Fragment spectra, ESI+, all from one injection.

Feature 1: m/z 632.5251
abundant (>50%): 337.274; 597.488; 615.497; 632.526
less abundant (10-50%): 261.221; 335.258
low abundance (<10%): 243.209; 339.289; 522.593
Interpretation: [M+NH4]+ of DG 18:2_18:3, C39H66O5 (rule-based lipid annotation). Retention 6.9 min.

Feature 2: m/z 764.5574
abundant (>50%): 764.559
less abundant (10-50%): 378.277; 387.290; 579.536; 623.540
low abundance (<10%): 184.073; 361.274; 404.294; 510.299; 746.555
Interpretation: Ion formula C44H79NO7P+; adduct and structure open. Class: Glycerophospholipids. Estimated probability 1.00. Retention 6.9 min.

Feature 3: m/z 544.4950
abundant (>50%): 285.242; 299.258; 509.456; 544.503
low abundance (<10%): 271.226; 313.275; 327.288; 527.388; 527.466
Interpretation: [M+NH4]+ of DG 14:0_15:0, C32H62O5 (rule-based lipid annotation). Branching and the place of the chain on the backbone are not determined. Retention 6.9 min.

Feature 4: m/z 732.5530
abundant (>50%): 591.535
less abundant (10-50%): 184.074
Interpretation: Ion formula C40H79NO8P+; adduct and structure open. Estimated probability 0.98. Retention 7.0 min.

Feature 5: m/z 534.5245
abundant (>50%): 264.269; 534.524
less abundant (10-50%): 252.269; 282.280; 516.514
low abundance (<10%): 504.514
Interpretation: Ion formula C35H68NO2+; adduct and structure open. Class: Sphingolipids. Estimated probability 1.00. Retention 7.0 min.

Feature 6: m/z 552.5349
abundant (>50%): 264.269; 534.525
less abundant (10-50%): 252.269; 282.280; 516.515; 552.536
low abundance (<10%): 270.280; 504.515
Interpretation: [M+H]+ of Cer 18:1;O2/17:0, C35H69NO3 (rule-based lipid annotation). Retention 7.0 min.

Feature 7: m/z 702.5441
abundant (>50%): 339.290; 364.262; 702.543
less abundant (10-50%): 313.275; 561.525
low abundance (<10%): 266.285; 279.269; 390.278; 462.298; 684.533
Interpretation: Ion C39H77NO7P+, likely [M+H]+ of C39H76NO7P; structure open. Class: Glycerophospholipids. Estimated probability 1.00. Retention 7.0 min.

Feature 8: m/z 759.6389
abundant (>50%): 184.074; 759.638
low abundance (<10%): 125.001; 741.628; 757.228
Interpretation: sphingomyelin; SM 38:1;O2; C43H87N2O6P; [M+H]+. Retention 7.0 min.

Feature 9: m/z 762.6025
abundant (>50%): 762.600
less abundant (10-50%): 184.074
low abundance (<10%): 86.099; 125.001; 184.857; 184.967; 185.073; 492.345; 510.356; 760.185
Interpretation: Level 3: PC 34:0 | C42H84NO8P | [M+H]+. Only the total of carbons and double bonds is known. Retention 7.0 min.

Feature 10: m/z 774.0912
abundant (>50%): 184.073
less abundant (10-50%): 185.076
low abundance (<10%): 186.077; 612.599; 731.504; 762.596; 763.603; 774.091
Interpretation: No annotation. Retention 7.1 min.

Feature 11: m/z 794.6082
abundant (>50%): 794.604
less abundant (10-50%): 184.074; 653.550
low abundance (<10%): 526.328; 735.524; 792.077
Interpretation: Level 3: PC O-38:5 | C46H84NO7P | [M+H]+. Retention 7.1 min.

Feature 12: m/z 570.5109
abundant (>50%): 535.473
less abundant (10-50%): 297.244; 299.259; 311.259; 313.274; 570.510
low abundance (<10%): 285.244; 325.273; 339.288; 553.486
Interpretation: diacylglycerol; DG 15:0_16:1; C34H64O5; [M+NH4]+. Retention 7.1 min.

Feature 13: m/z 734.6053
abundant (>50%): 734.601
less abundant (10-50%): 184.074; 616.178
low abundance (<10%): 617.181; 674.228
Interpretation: Lipid: PC O-33:0 (C41H84NO7P, [M+H]+). Retention 7.1 min.

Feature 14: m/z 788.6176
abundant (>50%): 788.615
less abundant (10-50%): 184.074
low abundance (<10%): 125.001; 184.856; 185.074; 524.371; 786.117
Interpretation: [M+H]+ of PC 36:1, C44H86NO8P (rule-based lipid annotation). Retention 7.1 min.

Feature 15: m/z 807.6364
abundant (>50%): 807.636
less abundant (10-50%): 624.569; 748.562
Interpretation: [M+Na]+ of SM 40:2;O2, C45H89N2O6P. Estimated probability 0.99. Retention 7.2 min.

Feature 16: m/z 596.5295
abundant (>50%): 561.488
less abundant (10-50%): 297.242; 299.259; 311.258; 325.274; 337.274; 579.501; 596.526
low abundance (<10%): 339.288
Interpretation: Ion C36H70NO5+, likely [M+NH4]+ of C36H66O5; structure open. Class: Glycerolipids. Estimated probability 0.99. Retention 7.2 min.

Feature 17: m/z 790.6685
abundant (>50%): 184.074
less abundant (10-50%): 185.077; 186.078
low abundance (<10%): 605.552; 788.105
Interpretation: [M+H]+ of PC O-37:0, C45H92NO7P (rule-based lipid annotation). Only the total of carbons and double bonds is known. Retention 7.2 min.

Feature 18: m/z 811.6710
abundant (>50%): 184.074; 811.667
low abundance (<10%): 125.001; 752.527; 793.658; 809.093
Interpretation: Fragments are those of a sphingomyelin. Mass fits SM 42:3;O2, C47H91N2O6P, as [M+H]+. Retention 7.2 min.

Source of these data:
Source: Homo sapiens
Method: QTOF positive mode
Material: white subcutaneous adipose tissue
Title: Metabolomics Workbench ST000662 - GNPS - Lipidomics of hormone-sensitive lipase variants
Tags: Metabolomics Workbench, ST000662, MS analysis
MassIVE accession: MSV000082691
